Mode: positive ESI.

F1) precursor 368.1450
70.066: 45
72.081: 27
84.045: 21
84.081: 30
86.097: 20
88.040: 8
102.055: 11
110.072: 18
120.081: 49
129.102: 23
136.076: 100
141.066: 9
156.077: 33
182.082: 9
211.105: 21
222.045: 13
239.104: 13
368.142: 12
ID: Ion C16H22N3O7+, likely [M+H]+ of C16H21N3O7; structure open. RT = 28 s.
Annotated peaks: 368.142 precursor; 239.104 C11H15N2O4+; 182.082 C9H12NO3+; 156.077 C6H10N3O2+; 141.066 C6H9N2O2+; 136.076 C8H10NO+; 129.102 C6H13N2O+; 120.081 C8H10N+; 110.072 C5H8N3+; 102.055 C4H8NO2+; 88.040 C3H6NO2+; 86.097 C5H12N+; 84.081 C5H10N+; 84.045 C4H6NO+; 72.081 C4H10N+; 70.066 C4H8N+

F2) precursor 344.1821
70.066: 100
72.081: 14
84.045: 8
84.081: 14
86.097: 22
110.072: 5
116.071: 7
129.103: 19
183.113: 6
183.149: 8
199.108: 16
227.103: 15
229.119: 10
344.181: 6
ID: Ion C15H26N3O6+, likely [M+H]+ of C15H25N3O6; structure open. RT = 35 s.
Annotated peaks: 344.181 precursor; 229.119 C10H17N2O4+; 227.103 C10H15N2O4+; 199.108 C9H15N2O3+; 183.149 C10H19N2O+; 183.113 C9H15N2O2+; 129.103 C6H13N2O+; 116.071 C5H10NO2+; 110.072 C5H8N3+; 86.097 C5H12N+; 84.081 C5H10N+; 84.045 C4H6NO+; 72.081 C4H10N+; 70.066 C4H8N+

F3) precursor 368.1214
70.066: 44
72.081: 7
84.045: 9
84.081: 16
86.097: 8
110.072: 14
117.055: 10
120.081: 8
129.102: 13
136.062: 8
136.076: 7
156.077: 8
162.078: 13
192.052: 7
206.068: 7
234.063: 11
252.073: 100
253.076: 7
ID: Ion C14H18N5O7+, likely [M+H]+ of C14H17N5O7; structure open. RT = 38 s.
Structure candidates for C14H17N5O7 [M+H]+, most likely first: O=C(O)CC(Nc1ncnc2c1ncn2C1CC(O)C(CO)O1)C(=O)O (in silico): 0.22; none of these: 0.78
Annotated peaks: 252.073 C9H10N5O4+; 234.063 C9H8N5O3+; 206.068 C8H8N5O2+; 192.052 C7H6N5O2+; 162.078 C7H8N5+; 156.077 C6H10N3O2+; 136.076 C8H10NO+; 136.062 C5H6N5+; 129.102 C6H13N2O+; 120.081 C8H10N+; 117.055 C5H9O3+; 110.072 C5H8N3+; 86.097 C5H12N+; 84.081 C5H10N+; 84.045 C4H6NO+; 72.081 C4H10N+; 70.066 C4H8N+

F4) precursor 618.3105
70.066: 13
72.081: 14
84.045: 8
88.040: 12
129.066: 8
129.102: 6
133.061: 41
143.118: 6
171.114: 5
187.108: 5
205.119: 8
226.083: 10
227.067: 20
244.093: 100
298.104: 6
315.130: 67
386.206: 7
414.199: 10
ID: Ion C25H44N7O11+, likely [M+H]+ of C25H43N7O11; structure open. Likely class: Carboxylic acids and derivatives. RT = 125 s.
Structure candidates for C25H43N7O11 [M+H]+, most likely first: CC(NC(=O)C(CCC(N)=O)NC(=O)C(N)CC(=O)O)C(=O)NC(C(=O)NC(CO)C(=O)NC(C(=O)O)C(C)C)C(C)C (in silico): 0.15; none of these: 0.85
Annotated peaks: 298.104 C12H16N3O6+; 244.093 C9H14N3O5+; 227.067 C9H11N2O5+; 187.108 C8H15N2O3+; 171.114 C8H15N2O2+; 143.118 C7H15N2O+; 133.061 C4H9N2O3+; 129.102 C6H13N2O+; 129.066 C5H9N2O2+; 88.040 C3H6NO2+; 84.045 C4H6NO+; 72.081 C4H10N+; 70.066 C4H8N+

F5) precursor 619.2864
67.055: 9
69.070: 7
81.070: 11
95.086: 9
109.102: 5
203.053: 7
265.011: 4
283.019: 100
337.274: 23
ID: [M+Na]+ of LPI 18:2, C27H49O12P. RT = 351 s.
Annotated peaks: 337.274 C21H37O3+; 283.019 C6H13NaO9P+; 203.053 C6H12NaO6+; 109.102 C8H13+; 95.086 C7H11+; 81.070 C6H9+; 69.070 C5H9+; 67.055 C5H7+

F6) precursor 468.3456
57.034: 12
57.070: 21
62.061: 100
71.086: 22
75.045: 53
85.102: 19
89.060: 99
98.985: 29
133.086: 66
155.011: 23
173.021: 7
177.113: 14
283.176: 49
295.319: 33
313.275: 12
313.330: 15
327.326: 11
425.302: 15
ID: Ion formula C23H51NO6P+; adduct and structure open. RT = 418 s.
Annotated peaks: 425.302 C21H46O6P+ (C2H5N lost); 327.326 C21H43O2+; 313.275 C19H37O3+; 173.021 C3H10O6P+; 155.011 C3H8O5P+; 98.985 H4O4P+; 85.102 C6H13+; 75.045 C3H7O2+; 71.086 C5H11+; 62.061 C2H8NO+; 57.070 C4H9+; 57.034 C3H5O+

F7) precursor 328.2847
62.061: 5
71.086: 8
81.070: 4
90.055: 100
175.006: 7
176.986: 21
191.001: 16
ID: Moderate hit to Ala-C16:0, CCCCCCCCCCCCCCCC(=O)NC(C)C(=O)O; C19H37NO3 as [M+H]+. The formula is firmer than the structure. The spectrum does not place double bonds or branches. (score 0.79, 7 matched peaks). RT = 450 s.
Annotated peaks: 90.055 C3H8NO2+; 81.070 C6H9+; 71.086 C5H11+; 62.061 C2H8NO+

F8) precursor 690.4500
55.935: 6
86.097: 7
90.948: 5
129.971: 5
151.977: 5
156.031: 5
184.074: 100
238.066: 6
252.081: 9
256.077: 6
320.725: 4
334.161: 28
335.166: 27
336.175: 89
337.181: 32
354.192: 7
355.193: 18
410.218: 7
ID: The ion is best explained as C39H65NO7P+. RT = 474 s.
Annotated peaks: 355.193 C25H25NO+•; 336.175 C25H22N+; 335.166 C22H23O3+; 334.161 C25H20N+; 256.077 C18H10NO+; 252.081 C19H10N+; 184.074 C5H15NO4P+; 86.097 C5H12N+

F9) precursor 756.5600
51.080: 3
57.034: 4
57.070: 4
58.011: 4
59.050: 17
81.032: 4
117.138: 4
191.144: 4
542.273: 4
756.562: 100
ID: [M+Na]+ of HexCer 34:0;O4, C40H79NO10. This ion alone may not settle the call. RT = 552 s.
Annotated peaks: 756.562 precursor; 191.144 C13H19O+; 81.032 C3H6NaO+; 59.050 C3H7O+; 57.070 C4H9+; 57.034 C3H5O+

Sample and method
Organism or sample type: Mus musculus
Mass spectrometer: Q Exactive
Preparation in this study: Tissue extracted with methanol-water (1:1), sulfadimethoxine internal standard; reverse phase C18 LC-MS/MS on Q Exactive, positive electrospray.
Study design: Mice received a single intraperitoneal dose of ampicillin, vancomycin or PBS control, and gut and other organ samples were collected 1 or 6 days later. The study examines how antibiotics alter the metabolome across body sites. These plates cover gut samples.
Run details: extract: methanol-water (1:1); method: reverse phase C18, positive ESI, Q Exactive; material: jejunum
Dataset: ABX 3D Mouse Plates 1-16
